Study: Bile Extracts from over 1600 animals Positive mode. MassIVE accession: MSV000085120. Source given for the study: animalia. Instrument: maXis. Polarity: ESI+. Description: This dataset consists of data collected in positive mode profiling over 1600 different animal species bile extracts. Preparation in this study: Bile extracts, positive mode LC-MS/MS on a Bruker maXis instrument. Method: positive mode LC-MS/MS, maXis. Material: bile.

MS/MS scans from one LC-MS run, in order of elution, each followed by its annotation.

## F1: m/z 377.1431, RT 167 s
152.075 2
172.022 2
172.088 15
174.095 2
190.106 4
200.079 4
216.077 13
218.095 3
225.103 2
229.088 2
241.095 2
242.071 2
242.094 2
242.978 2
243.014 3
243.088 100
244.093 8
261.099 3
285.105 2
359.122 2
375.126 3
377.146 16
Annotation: C17H20N4O6, seen as [M+H]+; assigned to Riboflavin, Cc1cc2nc3c(=O)[nH]c(=O)nc-3n(CC(O)C(O)C(O)CO)c2cc1C. Class: Pteridines and derivatives. Confidence 0.91.
Annotated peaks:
- 172.088: C10H10N3+
- 216.077: C11H10N3O2+
- 377.146: C17H21N4O6+ (precursor)
Chance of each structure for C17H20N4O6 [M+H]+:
- Riboflavin, Cc1cc2nc3c(=O)[nH]c(=O)nc-3n(CC(O)C(O)C(O)CO)c2cc1C (0.91)
- something else (0.09)

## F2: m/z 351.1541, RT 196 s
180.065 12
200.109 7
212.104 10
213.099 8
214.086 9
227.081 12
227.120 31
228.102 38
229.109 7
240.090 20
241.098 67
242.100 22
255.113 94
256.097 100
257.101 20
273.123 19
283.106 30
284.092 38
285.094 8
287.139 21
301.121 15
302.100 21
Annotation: Ion formula probably C17H23N2O6+. Confidence 0.54.
Annotated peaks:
- 180.065: C9H10NO3+
- 200.109: C13H14NO+
- 214.086: C13H12NO2+
- 227.120: C14H15N2O+
- 228.102: C14H14NO2+
- 229.109: C11H17O5+
- 241.098: C14H13N2O2+
- 255.113: C15H15N2O2+ loss of C2H8O4
- 256.097: C15H14NO3+ loss of C2H9NO3
- 273.123: C15H17N2O3+ loss of C2H6O3
- 284.092: C16H14NO4+ loss of CH9NO2
- 287.139: C16H19N2O3+ loss of CH2O2 + H2O
- 301.121: C16H17N2O4+ loss of CH6O2

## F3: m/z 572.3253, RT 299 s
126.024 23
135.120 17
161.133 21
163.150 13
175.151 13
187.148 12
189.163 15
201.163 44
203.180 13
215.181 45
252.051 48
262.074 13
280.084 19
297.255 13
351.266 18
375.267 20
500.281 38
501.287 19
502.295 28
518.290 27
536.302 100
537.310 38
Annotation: Ion formula C29H50NO8S+; adduct and structure open. Class: Steroids and steroid derivatives. Confidence 0.97.
Annotated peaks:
- 161.133: C12H17+
- 163.150: C12H19+
- 175.151: C10H23S+
- 187.148: C14H19+
- 189.163: C14H21+
- 201.163: C15H21+
- 203.180: C15H23+
- 215.181: C16H23+
- 375.267: C27H35O+
- 501.287: C26H45O7S+ loss of C3H5NO
- 536.302: C29H46NO6S+ loss of 2 H2O

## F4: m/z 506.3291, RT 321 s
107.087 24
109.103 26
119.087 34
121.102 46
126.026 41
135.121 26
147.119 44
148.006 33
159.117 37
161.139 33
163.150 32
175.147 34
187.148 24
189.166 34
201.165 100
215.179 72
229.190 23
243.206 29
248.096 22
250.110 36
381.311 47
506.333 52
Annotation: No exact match. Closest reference: Taurodeoxycholic acid, CC(CCC(=O)NCCS(=O)(=O)O)C1CCC2C3CCC4CC(O)CCC4(C)C3CC(O)C12C ([M+H-2H2O]+ 464.2829), shifted by +42.0470 (+C3H6). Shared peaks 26, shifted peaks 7. Ion formula C29H48NO4S+. Treat the relationship as a lead only.
Annotated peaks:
- 107.087: C8H11+
- 109.103: C8H13+
- 119.087: C9H11+
- 121.102: C9H13+
- 147.119: C11H15+
- 159.117: C12H15+
- 187.148: C14H19+
- 189.166: C14H21+
- 201.165: C15H21+
- 215.179: C16H23+
- 248.096: C10H18NO4S+
- 506.333: C29H48NO4S+ (precursor)

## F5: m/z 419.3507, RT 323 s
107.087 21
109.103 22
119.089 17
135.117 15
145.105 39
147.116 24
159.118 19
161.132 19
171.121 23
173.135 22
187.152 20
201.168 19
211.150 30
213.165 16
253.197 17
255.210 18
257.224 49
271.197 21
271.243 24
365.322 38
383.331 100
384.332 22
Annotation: Ion formula C27H47O3+; adduct and structure open. Class: Steroids and steroid derivatives. Confidence 1.00.
Annotated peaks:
- 107.087: C8H11+
- 109.103: C8H13+
- 135.117: C10H15+
- 147.116: C11H15+
- 159.118: C12H15+
- 161.132: C12H17+
- 173.135: C13H17+
- 211.150: C16H19+
- 213.165: C16H21+
- 271.243: C20H31+
- 365.322: C27H41+ loss of 3 H2O
- 383.331: C27H43O+ loss of 2 H2O
Chance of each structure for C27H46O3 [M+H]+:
- 7alpha,12alpha-dihydroxy-5beta-cholestan-3-one, CC(C)CCCC(C)C1CCC2C3C(O)CC4CC(=O)CCC4(C)C3CC(O)C12C (0.27)
- something else (0.73)

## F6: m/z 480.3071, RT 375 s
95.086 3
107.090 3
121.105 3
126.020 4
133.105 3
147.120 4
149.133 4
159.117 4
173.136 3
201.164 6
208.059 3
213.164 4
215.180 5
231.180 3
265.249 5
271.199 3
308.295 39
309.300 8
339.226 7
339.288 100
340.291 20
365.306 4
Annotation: LPE 18:1, C23H46NO7P, [M+H]+; lysophosphatidylethanolamine by its class-specific fragments.
Annotated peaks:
- 126.020: C5H4NO3+
- 149.133: C11H17+
- 201.164: C15H21+
- 215.180: C16H23+
- 308.295: C20H38NO+
- 339.288: C21H39O3+

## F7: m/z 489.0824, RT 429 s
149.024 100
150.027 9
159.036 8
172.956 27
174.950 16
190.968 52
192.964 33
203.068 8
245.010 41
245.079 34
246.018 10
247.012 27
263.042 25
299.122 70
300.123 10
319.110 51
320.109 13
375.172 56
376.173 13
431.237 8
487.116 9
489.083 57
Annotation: Likely formula C23H24Cl2O6 ([M+Na]+, ion C23H24Cl2NaO6+). Class: Benzene and substituted derivatives. Confidence 0.94.
Annotated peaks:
- 149.024: C8H5O3+
- 172.956: C7H3Cl2O+
- 203.068: C10H12NaO3+
- 247.012: C11H9ClNaO3+
- 263.042: C15H13Cl2+
- 299.122: C19H20ClO+
- 489.083: C23H24Cl2NaO6+ (precursor)

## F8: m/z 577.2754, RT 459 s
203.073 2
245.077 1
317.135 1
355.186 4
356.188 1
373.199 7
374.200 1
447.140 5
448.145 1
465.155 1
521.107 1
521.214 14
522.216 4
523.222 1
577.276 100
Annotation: Likely formula C32H42O8 ([M+Na]+, ion C32H42NaO8+). Confidence 0.93.
Annotated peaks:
- 203.073: C12H11O3+
- 245.077: C12H14NaO4+
- 355.186: C20H28NaO4+
- 447.140: C24H24NaO7+
- 465.155: C24H26NaO8+
- 521.214: C28H34NaO8+ loss of C4H8
- 577.276: C32H42NaO8+ (precursor)

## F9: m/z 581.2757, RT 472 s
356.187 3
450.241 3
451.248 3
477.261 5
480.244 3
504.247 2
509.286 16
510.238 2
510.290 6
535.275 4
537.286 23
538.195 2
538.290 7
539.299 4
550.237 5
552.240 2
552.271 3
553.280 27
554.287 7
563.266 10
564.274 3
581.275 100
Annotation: Likely formula C34H36N4O5 ([M+H]+, ion C34H37N4O5+). Confidence 0.92.
Annotated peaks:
- 356.187: C21H26NO4+
- 504.247: C29H34N3O5+ loss of C5H3N
- 509.286: C33H37N2O3+ loss of CN2O2
- 510.238: C31H32N3O4+ loss of C3H5NO
- 535.275: C33H35N4O3+ loss of CH2O2
- 537.286: C33H37N4O3+ loss of CO2
- 550.237: C33H32N3O5+ loss of CH5N
- 553.280: C33H37N4O4+ loss of CO
- 563.266: C34H35N4O4+ loss of H2O
- 581.275: C34H37N4O5+ (precursor)
Chance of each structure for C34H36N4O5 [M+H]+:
- C=CC1=C(C)c2cc3nc(c4c5[nH]c(cc6[nH]c(cc1n2)C(C)C6CC)c(C)c5C(=O)OC4=O)C(CCC(=O)OC)C3C (0.25)
- C=Cc1c2[nH]c(c1C)C=C1NC(=C3CC(=O)OC(=O)c4c3[nH]c(c4C)C=c3[nH]c(c(C)c3CC)=C2)C(CCC(=O)O)C1C (0.11)
- C=Cc1c2[nH]c(c1C)C=C1NC(=C3c4[nH]c(c(C)c4C(=O)C3C(=O)O)C=c3[nH]c(c(C)c3CC)=C2)C(CCC(=O)O)C1C (0.04)
- something else (0.60)

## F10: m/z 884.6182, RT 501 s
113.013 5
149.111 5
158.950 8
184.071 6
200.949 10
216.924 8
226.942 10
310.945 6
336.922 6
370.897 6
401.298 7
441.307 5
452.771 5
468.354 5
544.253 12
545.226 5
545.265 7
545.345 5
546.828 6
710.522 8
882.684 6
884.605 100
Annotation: No confident match or formula.

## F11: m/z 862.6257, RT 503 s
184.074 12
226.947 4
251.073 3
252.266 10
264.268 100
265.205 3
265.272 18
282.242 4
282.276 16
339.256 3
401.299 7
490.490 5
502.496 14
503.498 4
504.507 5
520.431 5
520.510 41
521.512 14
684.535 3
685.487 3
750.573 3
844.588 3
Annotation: C46H87NO13, [M+H]+: Hex2Cer 18:1;O2/16:0 or an isomer (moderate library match). Double-bond positions are not determined. Class: dihexosylceramide.
Annotated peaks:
- 264.268: C18H34N+
- 502.496: C34H64NO+
- 520.510: C34H66NO2+
